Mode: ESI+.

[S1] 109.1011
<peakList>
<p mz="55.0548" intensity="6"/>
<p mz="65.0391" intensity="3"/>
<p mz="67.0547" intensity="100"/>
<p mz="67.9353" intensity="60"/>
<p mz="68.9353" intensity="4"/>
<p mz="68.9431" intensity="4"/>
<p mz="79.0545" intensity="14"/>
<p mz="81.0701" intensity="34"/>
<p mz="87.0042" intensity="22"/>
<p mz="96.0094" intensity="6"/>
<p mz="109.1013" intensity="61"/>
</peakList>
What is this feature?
The ion is C8H13+. Confidence 0.98. Observed at 8.6 min.
Structure candidates for C8H12 [M+H]+, most likely first: 4-Vinylcyclohexene, C=CC1CC=CCC1: 6%; 1,3-Octadiene, C1=CCCCCC=C1: 4%; something else: 90%
Fragment ions: 109.1013 C8H13+ precursor; 81.0701 C6H9+ loss of C2H4; 79.0545 C6H7+ loss of C2H6; 67.0547 C5H7+ loss of C3H6; 55.0548 C4H7+ loss of C4H6

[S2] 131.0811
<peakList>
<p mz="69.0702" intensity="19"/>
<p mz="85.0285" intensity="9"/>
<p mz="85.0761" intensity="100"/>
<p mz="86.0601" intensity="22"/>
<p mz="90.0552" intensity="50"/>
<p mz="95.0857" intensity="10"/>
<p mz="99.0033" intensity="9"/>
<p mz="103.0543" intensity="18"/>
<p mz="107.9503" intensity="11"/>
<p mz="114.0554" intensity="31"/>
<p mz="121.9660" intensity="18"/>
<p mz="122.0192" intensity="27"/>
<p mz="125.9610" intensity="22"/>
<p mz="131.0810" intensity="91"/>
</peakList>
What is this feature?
The ion is C5H11N2O2+. Class: Carboxylic acids and derivatives. Confidence 0.96. Observed at 8.7 min.
Fragment ions: 131.0810 C5H11N2O2+ precursor; 114.0554 C5H8NO2+ loss of NH3; 90.0552 C3H8NO2+ loss of C2H3N; 86.0601 C4H8NO+ loss of CH3NO; 85.0761 C4H9N2+ loss of CH2O2; 85.0285 C4H5O2+ loss of CH6N2

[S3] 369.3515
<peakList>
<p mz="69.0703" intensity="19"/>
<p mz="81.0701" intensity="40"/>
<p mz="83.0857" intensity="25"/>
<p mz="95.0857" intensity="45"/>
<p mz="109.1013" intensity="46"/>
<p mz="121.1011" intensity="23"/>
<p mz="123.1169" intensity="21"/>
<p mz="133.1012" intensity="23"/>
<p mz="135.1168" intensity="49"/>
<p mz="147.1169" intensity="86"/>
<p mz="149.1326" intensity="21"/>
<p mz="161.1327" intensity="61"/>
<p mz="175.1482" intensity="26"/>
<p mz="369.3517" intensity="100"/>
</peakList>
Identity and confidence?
The ion is C27H45+. Class: Steroids and steroid derivatives. Confidence 1.00. Observed at 8.7 min.
Fragment ions: 369.3517 C27H45+ precursor; 175.1482 C13H19+ loss of C14H26; 161.1327 C12H17+; 149.1326 C11H17+; 147.1169 C11H15+; 123.1169 C9H15+; 109.1013 C8H13+; 95.0857 C7H11+; 83.0857 C6H11+; 81.0701 C6H9+; 69.0703 C5H9+

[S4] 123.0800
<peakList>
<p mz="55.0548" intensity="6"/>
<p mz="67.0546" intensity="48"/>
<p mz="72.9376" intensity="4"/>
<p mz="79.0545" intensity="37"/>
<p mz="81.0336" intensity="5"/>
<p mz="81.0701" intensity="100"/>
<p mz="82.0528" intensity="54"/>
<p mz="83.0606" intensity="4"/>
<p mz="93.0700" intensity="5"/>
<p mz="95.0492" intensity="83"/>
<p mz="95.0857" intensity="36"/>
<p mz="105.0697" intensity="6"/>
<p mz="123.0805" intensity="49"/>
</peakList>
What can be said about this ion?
The ion is C8H11O+. Confidence 0.98. Observed at 8.7 min.
Fragment ions: 105.0697 C8H9+ loss of H2O; 95.0857 C7H11+ loss of CO; 95.0492 C6H7O+ loss of C2H4; 93.0700 C7H9+ loss of CH2O; 81.0701 C6H9+ loss of C2H2O; 81.0336 C5H5O+ loss of C3H6; 79.0545 C6H7+ loss of C2H4O; 67.0546 C5H7+ loss of C3H4O; 55.0548 C4H7+ loss of C4H4O

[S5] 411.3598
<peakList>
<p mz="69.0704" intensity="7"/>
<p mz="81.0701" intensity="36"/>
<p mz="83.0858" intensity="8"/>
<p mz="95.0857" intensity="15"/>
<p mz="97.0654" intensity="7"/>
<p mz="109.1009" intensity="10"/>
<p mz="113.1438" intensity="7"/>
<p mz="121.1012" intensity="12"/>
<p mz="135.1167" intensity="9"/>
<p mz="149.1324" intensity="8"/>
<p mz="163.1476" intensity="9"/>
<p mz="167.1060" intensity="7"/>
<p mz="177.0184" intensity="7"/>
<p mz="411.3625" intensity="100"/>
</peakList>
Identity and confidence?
The ion is C29H47O+. Class: Steroids and steroid derivatives. Confidence 1.00. Observed at 8.8 min.
Structure candidates for C29H46O [M+H]+, most likely first: Stigmasta-3,5-dien-7-one, CCC(CCC(C)C1CCC2C3C(=O)C=C4C=CCCC4(C)C3CCC12C)C(C)C: 14%; CCC(CCC(C)C1CCC2C3CC(=O)C4=CC=CCC4(C)C3CCC12C)C(C)C: 4%; Stigmasta-4,6-dien-3-one, CCC(CCC(C)C1CCC2C3C=CC4=CC(=O)CCC4(C)C3CCC12C)C(C)C: 3%; something else: 79%
Fragment ions: 411.3625 C29H47O+ precursor; 163.1476 C12H19+; 149.1324 C11H17+; 109.1009 C8H13+; 97.0654 C6H9O+; 95.0857 C7H11+; 83.0858 C6H11+; 81.0701 C6H9+; 69.0704 C5H9+

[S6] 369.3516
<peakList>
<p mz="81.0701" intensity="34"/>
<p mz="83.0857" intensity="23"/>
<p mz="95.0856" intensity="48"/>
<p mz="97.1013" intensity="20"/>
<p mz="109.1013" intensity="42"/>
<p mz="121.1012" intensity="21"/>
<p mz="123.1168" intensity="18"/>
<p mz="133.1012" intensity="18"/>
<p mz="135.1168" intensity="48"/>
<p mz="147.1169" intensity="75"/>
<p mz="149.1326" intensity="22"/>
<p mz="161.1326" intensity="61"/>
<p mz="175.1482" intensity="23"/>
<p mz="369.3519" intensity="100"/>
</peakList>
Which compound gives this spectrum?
The ion is C27H45+. Class: Steroids and steroid derivatives. Confidence 1.00. Observed at 8.9 min.
Fragment ions: 369.3519 C27H45+ precursor; 175.1482 C13H19+ loss of C14H26; 161.1326 C12H17+; 149.1326 C11H17+; 147.1169 C11H15+; 123.1168 C9H15+; 109.1013 C8H13+; 97.1013 C7H13+; 95.0856 C7H11+; 83.0857 C6H11+; 81.0701 C6H9+

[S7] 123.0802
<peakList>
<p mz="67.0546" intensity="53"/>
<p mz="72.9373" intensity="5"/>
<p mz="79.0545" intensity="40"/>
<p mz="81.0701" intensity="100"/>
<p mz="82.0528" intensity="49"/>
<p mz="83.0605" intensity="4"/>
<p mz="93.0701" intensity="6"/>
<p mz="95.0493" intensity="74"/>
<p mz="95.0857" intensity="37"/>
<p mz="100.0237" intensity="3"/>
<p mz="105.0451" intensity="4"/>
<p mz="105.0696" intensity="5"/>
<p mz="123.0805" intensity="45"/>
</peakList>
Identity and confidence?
The ion is C8H11O+. Confidence 0.98. Observed at 8.9 min.
Fragment ions: 105.0696 C8H9+ loss of H2O; 95.0857 C7H11+ loss of CO; 95.0493 C6H7O+ loss of C2H4; 93.0701 C7H9+ loss of CH2O; 81.0701 C6H9+ loss of C2H2O; 79.0545 C6H7+ loss of C2H4O; 67.0546 C5H7+ loss of C3H4O

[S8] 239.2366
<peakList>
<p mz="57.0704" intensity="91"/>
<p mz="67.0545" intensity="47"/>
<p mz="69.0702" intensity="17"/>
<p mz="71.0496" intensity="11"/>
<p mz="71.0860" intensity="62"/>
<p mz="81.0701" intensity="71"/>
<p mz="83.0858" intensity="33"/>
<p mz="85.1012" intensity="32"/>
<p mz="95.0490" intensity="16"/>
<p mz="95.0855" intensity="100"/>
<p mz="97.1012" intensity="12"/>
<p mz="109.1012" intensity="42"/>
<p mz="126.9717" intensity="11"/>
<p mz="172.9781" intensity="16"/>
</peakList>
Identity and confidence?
The ion is C16H31O+. Class: Fatty Acyls. Confidence 1.00. Observed at 9.0 min.
Fragment ions: 109.1012 C8H13+ loss of C8H18O; 97.1012 C7H13+ loss of C9H18O; 95.0855 C7H11+ loss of C9H20O; 85.1012 C6H13+ loss of C10H18O; 83.0858 C6H11+ loss of C10H20O; 81.0701 C6H9+ loss of C10H22O; 71.0860 C5H11+ loss of C11H20O; 71.0496 C4H7O+ loss of C12H24; 69.0702 C5H9+ loss of C11H22O; 67.0545 C5H7+ loss of C11H24O; 57.0704 C4H9+ loss of C12H22O

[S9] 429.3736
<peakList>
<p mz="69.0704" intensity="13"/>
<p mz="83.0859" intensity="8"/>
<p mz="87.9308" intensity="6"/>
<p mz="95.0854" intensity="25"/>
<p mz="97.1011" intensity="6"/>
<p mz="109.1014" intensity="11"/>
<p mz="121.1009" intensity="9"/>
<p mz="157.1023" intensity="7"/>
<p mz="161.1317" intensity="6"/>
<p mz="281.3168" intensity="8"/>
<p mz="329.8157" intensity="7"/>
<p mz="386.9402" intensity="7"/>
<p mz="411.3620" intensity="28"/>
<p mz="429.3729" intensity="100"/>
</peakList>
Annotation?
The ion is C29H49O2+. Confidence 0.98. Observed at 9.0 min.
Fragment ions: 429.3729 C29H49O2+ precursor; 411.3620 C29H47O+ loss of H2O; 161.1317 C12H17+; 157.1023 C12H13+; 109.1014 C8H13+; 97.1011 C7H13+; 95.0854 C7H11+; 83.0859 C6H11+; 69.0704 C5H9+

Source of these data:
Species: Homo sapiens
MS platform: Q Exactive
Material: oral cavity
Extract: ethanol-water (9:1)
Clinical group: healthy
Method: C18 positive ESI, Q Exactive
Study: Amerindians UrbanizationGradient
MassIVE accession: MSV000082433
